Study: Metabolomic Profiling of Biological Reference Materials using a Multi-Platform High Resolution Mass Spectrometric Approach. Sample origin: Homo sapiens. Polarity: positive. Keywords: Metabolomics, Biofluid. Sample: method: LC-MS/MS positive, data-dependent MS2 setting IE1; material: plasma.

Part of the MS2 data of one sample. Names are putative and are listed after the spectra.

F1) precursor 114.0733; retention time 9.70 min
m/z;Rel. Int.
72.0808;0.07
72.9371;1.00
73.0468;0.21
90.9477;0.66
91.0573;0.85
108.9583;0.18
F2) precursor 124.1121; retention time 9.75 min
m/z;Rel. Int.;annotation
58.0654;0.04;C3H8N+ (loss of C5H6)
67.0544;0.08;C5H7+ (loss of C3H7N)
79.0543;0.21;C6H7+ (loss of C2H7N)
81.0698;0.08;C6H9+ (loss of C2H5N)
82.0651;0.10;C5H8N+ (loss of C3H6)
96.0444;0.05;
101.0251;0.12;
107.0856;0.16;C8H11+ (loss of NH3)
119.0360;0.05;
124.1121;1.00;C8H14N+ (precursor)
F3) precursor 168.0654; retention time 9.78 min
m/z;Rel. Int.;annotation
112.0760;0.09;C6H10NO+ (loss of C2O2)
117.9597;0.08;
123.0676;0.07;
124.0758;0.20;C7H10NO+ (loss of CO2)
126.9554;0.30;
127.0385;0.07;C6H7O3+ (loss of C2H3N)
140.0708;0.76;C7H10NO2+ (loss of CO)
144.9662;0.26;
150.0550;0.59;C8H8NO2+ (loss of H2O)
168.0654;1.00;C8H10NO3+ (precursor)
F4) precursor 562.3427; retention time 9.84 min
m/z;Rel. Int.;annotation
87.0440;0.28;C4H7O2+
89.0595;0.72;C4H9O2+
103.0389;1.00;C4H7O3+
131.0702;0.12;C6H11O3+
133.0859;0.77;C6H13O3+
147.0651;0.17;C6H11O4+
177.1119;0.28;C8H17O4+
191.0906;0.10;C8H15O5+
517.2847;0.21;C22H45O13+ (loss of C2H7N)
562.3427;0.24;C24H52NO13+ (precursor)
F5) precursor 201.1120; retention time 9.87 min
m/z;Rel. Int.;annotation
55.0546;0.09;C4H7+
73.0648;1.00;C4H9O+
101.0597;0.59;C5H9O2+
171.1015;0.26;C9H15O3+ (loss of CH2O)
201.1121;0.78;C10H17O4+ (precursor)
F6) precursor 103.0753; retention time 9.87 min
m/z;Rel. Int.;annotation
56.9652;0.06;
57.0337;0.10;C3H5O+ (loss of C2H6O)
59.0494;1.00;C3H7O+ (loss of C2H4O)
72.9371;0.06;
75.0998;0.08;
84.9596;0.10;
85.0285;0.18;
88.0711;0.07;
103.0753;0.21;C5H11O2+ (precursor)
F7) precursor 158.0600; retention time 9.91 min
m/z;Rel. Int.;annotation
95.0495;0.01;
97.0075;0.03;
106.9917;0.05;
111.9683;0.02;
125.0025;0.15;
130.0652;0.33;C9H8N+ (loss of CO)
134.9725;0.01;
158.0601;1.00;C10H8NO+ (precursor)
F8) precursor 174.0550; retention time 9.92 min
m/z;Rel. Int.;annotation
130.0651;0.03;C9H8N+ (loss of CO2)
132.0811;0.05;
146.0601;0.19;C9H8NO+ (loss of CO)
148.9772;0.05;
156.0021;0.04;
174.0550;1.00;C10H8NO2+ (precursor)
F9) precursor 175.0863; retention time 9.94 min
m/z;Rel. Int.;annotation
88.8660;0.04;
130.0294;0.09;
130.0651;0.29;C9H8N+ (loss of CH3NO)
132.0446;0.21;C8H6NO+ (loss of C2H5N)
133.8276;0.04;
151.9384;0.09;
157.0758;0.14;C10H9N2+ (loss of H2O)
158.0600;1.00;C10H8NO+ (loss of NH3)
175.0868;0.45;C10H11N2O+ (precursor)
F10) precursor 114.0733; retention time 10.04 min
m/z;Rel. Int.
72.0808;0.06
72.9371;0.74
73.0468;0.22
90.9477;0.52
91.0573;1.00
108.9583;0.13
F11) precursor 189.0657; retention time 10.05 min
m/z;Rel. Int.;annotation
148.0393;1.00;C8H6NO2+ (loss of C2H3N)
172.0393;0.48;C10H6NO2+ (loss of NH3)
F12) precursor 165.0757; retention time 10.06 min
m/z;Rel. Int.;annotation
57.0338;0.17;C3H5O+
69.0336;1.00;C4H5O+ (loss of C2H8O4)
83.0491;0.43;C5H7O+ (loss of CH6O4)
85.0284;0.36;C4H5O2+ (loss of C2H8O3)
87.0442;0.11;C4H7O2+ (loss of C2H6O3)
103.0391;0.19;C4H7O3+ (loss of C2H6O2)
111.0440;0.26;C6H7O2+ (loss of 3 H2O)
129.0543;0.31;C6H9O3+ (loss of 2 H2O)
141.9782;0.18;
147.0652;0.10;C6H11O4+ (loss of H2O)
F13) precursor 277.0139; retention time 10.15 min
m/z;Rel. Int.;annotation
74.0237;0.20;C2H4NO2+
99.0077;0.23;C4H3O3+
161.9872;0.83;C6H6Cl2N+
187.9674;0.26;C7H4Cl2NO+ (loss of C3H7NO2)
203.9978;1.00;C8H8Cl2NO+ (loss of C2H3NO2)
213.9818;0.90;C9H6Cl2NO+ (loss of CH5NO2)
217.9771;0.38;C8H6Cl2NO2+ (loss of C2H5NO)
231.0087;0.24;C9H9Cl2N2O+ (loss of CH2O2)
241.9765;0.61;C10H6Cl2NO2+ (loss of H2O + NH3)
259.9870;0.96;C10H8Cl2NO3+ (loss of NH3)
F14) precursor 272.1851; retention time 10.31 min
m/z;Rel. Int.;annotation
60.0811;0.08;C3H10N+
85.0284;1.00;C4H5O2+
111.0804;0.27;C7H11O+
129.0911;0.07;C7H13O2+
145.0374;0.05;
177.9575;0.05;
178.9382;0.04;
213.1120;0.63;C11H17O4+ (loss of C3H9N)
272.1849;0.96;C14H26NO4+ (precursor)
F15) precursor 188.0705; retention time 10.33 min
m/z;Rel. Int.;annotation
118.0650;0.28;C8H8N+ (loss of C3H2O2)
132.0807;0.07;C9H10N+ (loss of C2O2)
160.0756;1.00;C10H10NO+ (loss of CO)
188.0705;0.23;C11H10NO2+ (precursor)
F16) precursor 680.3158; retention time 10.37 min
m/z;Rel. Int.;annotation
86.0964;0.04;C5H12N+
104.1068;0.15;C5H14NO+
184.0732;1.00;
680.3200;0.12;C35H41F3N7O4+ (precursor)
F17) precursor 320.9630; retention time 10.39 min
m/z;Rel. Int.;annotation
74.0237;0.13;C2H4NO2+
99.0077;0.24;C4H3O3+
205.9367;0.99;C6H6BrClN+
231.9151;0.29;C7H4BrClNO+ (loss of C3H7NO2)
247.9471;0.90;C8H8BrClNO+ (loss of C2H3NO2)
257.9311;1.00;C9H6BrClNO+ (loss of CH5NO2)
261.9259;0.56;C8H6BrClNO2+ (loss of C2H5NO)
274.9578;0.18;C9H9BrClN2O+ (loss of CH2O2)
285.9256;0.54;C10H6BrClNO2+ (loss of H2O + NH3)
303.9366;0.99;C10H8BrClNO3+ (loss of NH3)
F18) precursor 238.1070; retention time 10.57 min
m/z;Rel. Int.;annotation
62.9068;0.04;
120.0806;1.00;C8H10N+
166.0860;0.20;C9H12NO2+ (loss of C3H4O2)
192.1018;0.67;C11H14NO2+ (loss of CH2O2)
F19) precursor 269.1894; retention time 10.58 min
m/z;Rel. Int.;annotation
97.0648;0.07;C6H9O+
157.1009;0.06;C12H13+
159.1168;0.05;C12H15+
173.1328;0.05;C13H17+ (loss of C6H8O)
195.1168;0.08;C15H15+ (loss of C4H10O)
209.1325;0.06;C16H17+ (loss of C3H8O)
211.1479;0.15;C16H19+ (loss of C3H6O)
213.1272;0.04;C15H17O+ (loss of C4H8)
251.1788;0.17;C19H23+ (loss of H2O)
269.1898;1.00;C19H25O+ (precursor)
F20) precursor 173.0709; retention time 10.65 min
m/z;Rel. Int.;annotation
122.0190;0.06;
130.0651;0.07;C9H8N+ (loss of HNCO)
132.0442;0.12;C8H6NO+ (loss of C2H3N)
133.0522;0.08;
145.0760;1.00;C9H9N2+ (loss of CO)
146.0600;0.17;C9H8NO+ (loss of HCN)
150.0140;0.14;
173.0706;0.21;C10H9N2O+ (precursor)

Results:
F1 (114.0733): No confident match or formula.
F2 (124.1121): Composition C8H14N+; not identified further. (p = 0.99)
F3 (168.0654): C8H10NO3+; most likely C8H9NO3 as [M+H]+. No structure assigned.
Structure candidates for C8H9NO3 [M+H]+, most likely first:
- Pyridoxal, Cc1ncc(CO)c(C=O)c1O 17%
- none of these 83%
F4 (562.3427): C24H52NO13+; most likely C24H48O13 as [M+NH4]+. No structure assigned. Likely class: Carboxylic acids and derivatives.
Structure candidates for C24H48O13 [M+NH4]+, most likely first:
- CCOC(=O)COCCOCCOCCOCCOCCOCCOCCOCCOCCOCCO (in silico) 19%
- COC(=O)CCOCCOCCOCCOCCOCCOCCOCCOCCOCCOCCO 3%
- none of these 78%
F5 (201.1120): Composition C10H17O4+; not identified further. May be an in-source fragment.
F6 (103.0753): Composition C5H11O2+; not identified further.
Structure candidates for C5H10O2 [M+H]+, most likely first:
- 2,4-Dimethyl-1,3-dioxolane, CC1COC(C)O1 18%
- none of these 82%
F7 (158.0600): Composition C10H8NO+; not identified further. Likely class: Indoles and derivatives.
F8 (174.0550): C10H8NO2+; most likely C10H7NO2 as [M+H]+. No structure assigned. (p = 0.91).
Structure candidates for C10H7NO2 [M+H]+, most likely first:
- Quinoline-3-carboxylic acid, O=C(O)c1cnc2ccccc2c1 36%
- none of these 64%
F9 (175.0863): Composition C10H11N2O+; not identified further. (p = 0.99)
F10 (114.0733): Unassigned.
F11 (189.0657): Composition C10H9N2O2+; not identified further.
F12 (165.0757): Composition C6H13O5+; not identified further. Likely class: Organooxygen compounds. (p = 1.00).
Structure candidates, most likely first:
- Mannitol, OCC(O)C(O)C(O)C(O)CO as [M+H-H2O]+ 30%
- 1,5-anhydro-glucitol, OCC1OCC(O)C(O)C1O as [M+H]+ 8%
- 2-(hydroxymethyl)pentane-1,2,3,4,5-pentol, OCC(O)C(O)C(O)(CO)CO as [M+H-H2O]+ 4%
- OCC(O)C(O)C(O)CC(O)O as [M+H-H2O]+ (in silico) 3%
- none of these 55%
F13 (277.0139): C10H11Cl2N2O3+; most likely C10H10Cl2N2O3 as [M+H]+. No structure assigned. Likely class: Organooxygen compounds.
Structure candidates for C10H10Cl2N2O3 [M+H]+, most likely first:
- Nc1cc(Cl)c(Cl)cc1C(=O)CC(N)C(=O)O (in silico) 6%
- Nc1c(Cl)cc(Cl)cc1C(=O)CC(N)C(=O)O (in silico) 6%
- none of these 88%
F14 (272.1851): acylcarnitine; CAR 7:1; C14H25NO4; [M+H]+.
F15 (188.0705): Composition C11H10NO2+; not identified further.
F16 (680.3158): C35H41F3N7O4+ fits the precursor and fragments; [M+H]+ of C35H40F3N7O4. Structure not assigned.
F17 (320.9630): C10H11BrClN2O3+; most likely C10H10BrClN2O3 as [M+H]+. No structure assigned.
F18 (238.1070): C12H16NO4+; most likely C12H15NO4 as [M+H]+. No structure assigned. Likely class: Carboxylic acids and derivatives. (p = 1.00).
Structure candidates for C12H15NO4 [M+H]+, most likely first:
- N-lactoyl-phenylalanine, CC(O)C(=O)NC(Cc1ccccc1)C(=O)O 27%
- none of these 73%
F19 (269.1894): Composition C19H25O+; not identified further. Likely class: Steroids and steroid derivatives. (p = 1.00)
F20 (173.0709): Composition C10H9N2O+; not identified further.
